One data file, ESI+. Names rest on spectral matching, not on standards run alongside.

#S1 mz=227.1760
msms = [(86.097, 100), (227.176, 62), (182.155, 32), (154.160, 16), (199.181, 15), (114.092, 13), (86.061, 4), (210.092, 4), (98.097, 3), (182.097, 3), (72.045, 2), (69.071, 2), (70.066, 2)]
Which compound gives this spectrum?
Ion formula C12H23N2O2+; adduct and structure open. Class: Carboxylic acids and derivatives. Confidence 1.00. RT = 383 s.
Peak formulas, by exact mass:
  227.176 = C12H23N2O2+ (precursor)
  199.181 = C11H23N2O+ (loss of CO)
  182.155 = C11H20NO+ (loss of CH3NO)
  154.160 = C10H20N+ (loss of C2H3NO2)
  114.092 = C6H12NO+
  86.097 = C5H12N+
  86.061 = C4H8NO+

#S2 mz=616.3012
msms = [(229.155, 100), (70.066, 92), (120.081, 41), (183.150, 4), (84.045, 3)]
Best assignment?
Ion formula C30H42N5O9+; adduct and structure open. Confidence 0.99. RT = 395 s.
Peak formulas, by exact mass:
  229.155 = C11H21N2O3+
  120.081 = C8H10N+
  70.066 = C4H8N+

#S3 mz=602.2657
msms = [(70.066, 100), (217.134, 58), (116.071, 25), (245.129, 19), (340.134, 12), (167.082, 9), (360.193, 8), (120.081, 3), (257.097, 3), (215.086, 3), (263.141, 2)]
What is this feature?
Likely formula C29H39N5O7S ([M+H]+, ion C29H40N5O7S+). Confidence 0.99. RT = 402 s.
Chance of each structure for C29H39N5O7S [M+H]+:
  CSCCC(NC(=O)C1CCC(=O)N1)C(=O)N1CCCC1C(=O)NC(Cc1ccccc1)C(=O)N1CCCC1C(=O)O (in silico), p=21%
  something else, p=79%
Peak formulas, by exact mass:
  340.134 = C15H22N3O4S+
  245.129 = C14H17N2O2+
  217.134 = C13H17N2O+
  167.082 = C8H11N2O2+
  116.071 = C5H10NO2+
  70.066 = C4H8N+

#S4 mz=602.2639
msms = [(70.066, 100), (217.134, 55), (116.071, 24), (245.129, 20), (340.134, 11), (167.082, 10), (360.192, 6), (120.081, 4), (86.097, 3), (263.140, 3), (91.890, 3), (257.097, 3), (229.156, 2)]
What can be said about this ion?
Likely formula C29H39N5O7S ([M+H]+, ion C29H40N5O7S+). Class: Polypeptides. Confidence 0.99. RT = 408 s.
Chance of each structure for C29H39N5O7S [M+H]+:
  CSCCC(NC(=O)C1CCC(=O)N1)C(=O)N1CCCC1C(=O)NC(Cc1ccccc1)C(=O)N1CCCC1C(=O)O (in silico), p=21%
  something else, p=79%
Peak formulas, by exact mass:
  340.134 = C15H22N3O4S+
  245.129 = C14H17N2O2+
  217.134 = C13H17N2O+
  167.082 = C8H11N2O2+
  120.081 = C8H10N+
  116.071 = C5H10NO2+
  70.066 = C4H8N+

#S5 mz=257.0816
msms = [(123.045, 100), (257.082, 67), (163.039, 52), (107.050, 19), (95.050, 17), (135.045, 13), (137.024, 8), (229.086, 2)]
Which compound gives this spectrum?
[M+H]+, C15H12O4, O=C1c2ccc(O)cc2OCC1c1ccc(O)cc1, Dihydrodaidzein [level 2]. Belongs to Phenylpropanoids and polyketides / Isoflavonoids. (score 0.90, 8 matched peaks). RT = 414 s.
Peak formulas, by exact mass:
  257.082 = C15H13O4+ (precursor)
  229.086 = C14H13O3+ (loss of CO)
  163.039 = C9H7O3+ (*C1COc2cc(O)ccc2C1=O)
  137.024 = C7H5O3+
  135.045 = C8H7O2+
  123.045 = C7H7O2+
  107.050 = C7H7O+
  95.050 = C6H7O+ (*c1ccc(O)cc1)

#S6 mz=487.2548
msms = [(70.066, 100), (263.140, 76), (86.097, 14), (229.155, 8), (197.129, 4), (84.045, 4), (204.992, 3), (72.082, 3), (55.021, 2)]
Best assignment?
Ion formula C25H35N4O6+; adduct and structure open. Confidence 0.98. RT = 417 s.
Peak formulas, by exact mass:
  263.140 = C14H19N2O3+
  229.155 = C11H21N2O3+
  197.129 = C10H17N2O2+
  86.097 = C5H12N+
  70.066 = C4H8N+

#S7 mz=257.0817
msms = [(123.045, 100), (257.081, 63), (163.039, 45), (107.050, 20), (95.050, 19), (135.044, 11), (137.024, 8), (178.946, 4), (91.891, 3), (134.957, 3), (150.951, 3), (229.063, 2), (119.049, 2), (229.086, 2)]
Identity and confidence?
Level 2: Dihydrodaidzein | C15H12O4 | [M+H]+ | O=C1c2ccc(O)cc2OCC1c1ccc(O)cc1. Belongs to Phenylpropanoids and polyketides / Isoflavonoids. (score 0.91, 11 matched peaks). RT = 421 s.
Peak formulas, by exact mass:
  257.081 = C15H13O4+ (precursor)
  229.086 = C14H13O3+ (loss of CO)
  163.039 = C9H7O3+ (*C1COc2cc(O)ccc2C1=O)
  137.024 = C7H5O3+
  135.044 = C8H7O2+
  123.045 = C7H7O2+
  107.050 = C7H7O+
  95.050 = C6H7O+ (*c1ccc(O)cc1)

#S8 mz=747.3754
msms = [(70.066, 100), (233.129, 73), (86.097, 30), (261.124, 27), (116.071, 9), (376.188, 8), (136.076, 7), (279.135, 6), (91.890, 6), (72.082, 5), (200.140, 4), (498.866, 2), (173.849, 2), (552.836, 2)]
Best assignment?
Ion formula C39H51N6O9+; adduct and structure open. Class: Polypeptides. Confidence 0.98. RT = 445 s.
Peak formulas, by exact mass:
  376.188 = C19H26N3O5+
  279.135 = C14H19N2O4+
  261.124 = C14H17N2O3+
  233.129 = C13H17N2O2+
  200.140 = C9H18N3O2+
  136.076 = C8H10NO+
  116.071 = C5H10NO2+
  86.097 = C5H12N+
  72.082 = C4H10N+
  70.066 = C4H8N+

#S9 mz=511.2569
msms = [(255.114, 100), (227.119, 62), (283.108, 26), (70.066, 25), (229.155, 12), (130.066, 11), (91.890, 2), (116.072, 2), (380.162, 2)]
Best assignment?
Likely formula C27H34N4O6 ([M+H]+, ion C27H35N4O6+). Confidence 0.95. RT = 457 s.
Peak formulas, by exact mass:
  283.108 = C16H15N2O3+
  255.114 = C15H15N2O2+
  229.155 = C11H21N2O3+
  227.119 = C14H15N2O+
  130.066 = C9H8N+
  70.066 = C4H8N+

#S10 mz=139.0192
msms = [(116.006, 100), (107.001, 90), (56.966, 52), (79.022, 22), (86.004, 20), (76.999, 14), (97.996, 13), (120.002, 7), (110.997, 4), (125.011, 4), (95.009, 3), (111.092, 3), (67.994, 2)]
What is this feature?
Not annotated. RT = 466 s

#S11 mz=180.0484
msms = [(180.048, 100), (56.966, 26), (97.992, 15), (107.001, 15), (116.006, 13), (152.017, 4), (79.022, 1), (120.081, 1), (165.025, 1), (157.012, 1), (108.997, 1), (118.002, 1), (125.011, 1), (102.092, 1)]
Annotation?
No confident match or formula. RT = 471 s

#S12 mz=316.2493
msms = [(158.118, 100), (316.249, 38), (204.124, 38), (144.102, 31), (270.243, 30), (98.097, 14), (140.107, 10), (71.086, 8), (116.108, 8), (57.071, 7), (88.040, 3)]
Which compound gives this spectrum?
Ion formula C17H34NO4+; adduct and structure open. Class: Carboxylic acids and derivatives. Confidence 1.00. RT = 492 s.
Peak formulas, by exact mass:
  316.249 = C17H34NO4+ (precursor)
  270.243 = C16H32NO2+ (loss of CH2O2)
  204.124 = C9H18NO4+
  158.118 = C8H16NO2+
  144.102 = C7H14NO2+
  140.107 = C8H14NO+
  116.108 = C6H14NO+
  98.097 = C6H12N+
  71.086 = C5H11+
  57.071 = C4H9+

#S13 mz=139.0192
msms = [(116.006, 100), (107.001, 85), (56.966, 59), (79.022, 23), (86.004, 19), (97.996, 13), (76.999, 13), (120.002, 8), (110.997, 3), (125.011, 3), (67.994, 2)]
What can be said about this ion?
No annotation. RT = 493 s

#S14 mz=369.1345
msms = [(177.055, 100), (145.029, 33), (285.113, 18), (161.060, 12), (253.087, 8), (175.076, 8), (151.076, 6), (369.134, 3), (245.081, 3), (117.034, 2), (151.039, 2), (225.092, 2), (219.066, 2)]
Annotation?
[M+H]+ of curcumin (C21H20O6); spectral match. COc1cc(C=CC(=O)CC(=O)C=Cc2ccc(O)c(OC)c2)ccc1O The spectrum does not separate it from COc1cc(C=CC(=O)C=C(O)C=Cc2ccc(O)c(OC)c2)ccc1O. Belongs to Diarylheptanoids. RT = 496 s.
Peak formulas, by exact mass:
  369.134 = C21H21O6+ (precursor)
  285.113 = C17H17O4+ (loss of C4H4O2)
  253.087 = C16H13O3+
  245.081 = C14H13O4+
  225.092 = C15H13O2+
  219.066 = C12H11O4+
  177.055 = C10H9O3+
  175.076 = C11H11O2+
  161.060 = C10H9O2+
  151.076 = C9H11O2+
  151.039 = C8H7O3+
  145.029 = C9H5O2+
  117.034 = C8H5O+

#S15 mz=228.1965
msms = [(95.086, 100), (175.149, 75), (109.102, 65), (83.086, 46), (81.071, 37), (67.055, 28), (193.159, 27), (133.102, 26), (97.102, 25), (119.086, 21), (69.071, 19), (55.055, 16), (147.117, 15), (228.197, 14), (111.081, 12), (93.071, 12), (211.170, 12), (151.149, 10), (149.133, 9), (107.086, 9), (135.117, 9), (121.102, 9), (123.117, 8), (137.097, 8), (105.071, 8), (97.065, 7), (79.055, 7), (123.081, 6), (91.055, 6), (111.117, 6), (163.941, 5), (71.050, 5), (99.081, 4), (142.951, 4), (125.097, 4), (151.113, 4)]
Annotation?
Ion formula C13H26NO2+; adduct and structure open. Class: Fatty Acyls. Confidence 1.00. RT = 520 s.
Peak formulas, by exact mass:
  228.197 = C13H26NO2+ (precursor)
  211.170 = C13H23O2+ (loss of NH3)
  193.159 = C13H21O+ (loss of H2O + NH3)
  175.149 = C13H19+ (loss of 2 H2O + NH3)
  151.149 = C11H19+ (loss of C2H7NO2)
  149.133 = C11H17+ (loss of C2H9NO2)
  147.117 = C11H15+ (loss of C2H11NO2)
  135.117 = C10H15+ (loss of C3H11NO2)
  133.102 = C10H13+ (loss of C3H13NO2)
  123.117 = C9H15+
  123.081 = C8H11O+
  121.102 = C9H13+
  119.086 = C9H11+
  111.117 = C8H15+
  111.081 = C7H11O+
  109.102 = C8H13+
  107.086 = C8H11+
  105.071 = C8H9+
  99.081 = C6H11O+
  97.102 = C7H13+
  97.065 = C6H9O+
  95.086 = C7H11+
  93.071 = C7H9+
  91.055 = C7H7+
  83.086 = C6H11+
  81.071 = C6H9+
  79.055 = C6H7+
  71.050 = C4H7O+
  69.071 = C5H9+
  67.055 = C5H7+
  55.055 = C4H7+

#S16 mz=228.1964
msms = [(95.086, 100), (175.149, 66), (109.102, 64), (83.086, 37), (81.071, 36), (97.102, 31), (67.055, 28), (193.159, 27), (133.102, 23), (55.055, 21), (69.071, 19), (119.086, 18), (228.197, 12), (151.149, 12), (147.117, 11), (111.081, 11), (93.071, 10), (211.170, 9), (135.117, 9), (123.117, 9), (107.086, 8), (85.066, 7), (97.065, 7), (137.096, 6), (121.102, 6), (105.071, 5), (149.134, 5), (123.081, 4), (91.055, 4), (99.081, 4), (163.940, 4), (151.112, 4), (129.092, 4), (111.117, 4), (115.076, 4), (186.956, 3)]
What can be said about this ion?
Ion formula C13H26NO2+; adduct and structure open. Class: Fatty Acyls. Confidence 1.00. RT = 531 s.
Peak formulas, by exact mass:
  228.197 = C13H26NO2+ (precursor)
  211.170 = C13H23O2+ (loss of NH3)
  193.159 = C13H21O+ (loss of H2O + NH3)
  175.149 = C13H19+ (loss of 2 H2O + NH3)
  151.149 = C11H19+ (loss of C2H7NO2)
  151.112 = C10H15O+ (loss of C3H11NO)
  149.134 = C11H17+ (loss of C2H9NO2)
  147.117 = C11H15+ (loss of C2H11NO2)
  135.117 = C10H15+ (loss of C3H11NO2)
  133.102 = C10H13+ (loss of C3H13NO2)
  123.117 = C9H15+
  123.081 = C8H11O+
  121.102 = C9H13+
  119.086 = C9H11+
  111.081 = C7H11O+
  109.102 = C8H13+
  107.086 = C8H11+
  105.071 = C8H9+
  99.081 = C6H11O+
  97.102 = C7H13+
  97.065 = C6H9O+
  95.086 = C7H11+
  93.071 = C7H9+
  91.055 = C7H7+
  85.066 = C5H9O+
  83.086 = C6H11+
  81.071 = C6H9+
  69.071 = C5H9+
  67.055 = C5H7+
  55.055 = C4H7+

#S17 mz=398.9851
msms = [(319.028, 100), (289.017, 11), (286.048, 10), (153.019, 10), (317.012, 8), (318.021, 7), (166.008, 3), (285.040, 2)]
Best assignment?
Likely formula C15H10O9S2 ([M+H]+, ion C15H11O9S2+). Confidence 0.97. RT = 541 s.
Chance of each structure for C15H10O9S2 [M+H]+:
  O=c1cc(-c2ccc(O)c(O)c2SS(=O)(=O)O)oc2cc(O)cc(O)c12 (in silico), p=13%
  something else, p=87%
Peak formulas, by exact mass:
  319.028 = C15H11O6S+ (loss of SO3)
  317.012 = C15H9O6S+ (loss of H2O3S)
  289.017 = C14H9O5S+
  286.048 = C15H10O6+•
  153.019 = C7H5O4+

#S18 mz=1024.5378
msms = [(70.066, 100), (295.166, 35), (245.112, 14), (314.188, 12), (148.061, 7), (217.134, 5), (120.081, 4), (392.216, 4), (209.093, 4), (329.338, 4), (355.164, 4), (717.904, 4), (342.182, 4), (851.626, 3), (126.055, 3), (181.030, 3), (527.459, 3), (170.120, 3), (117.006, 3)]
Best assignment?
Unassigned. RT = 543 s

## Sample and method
Mass spectrometer: Q Exactive
Preparation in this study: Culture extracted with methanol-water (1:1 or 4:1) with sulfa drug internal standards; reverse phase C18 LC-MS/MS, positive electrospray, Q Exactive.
Time: 6 h
Extract: methanol-water 1:1
Run type: medium control
Method: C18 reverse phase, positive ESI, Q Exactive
Treatment: chemical mixture added
Title: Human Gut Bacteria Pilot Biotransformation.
Keywords: biotransformation, hamburger
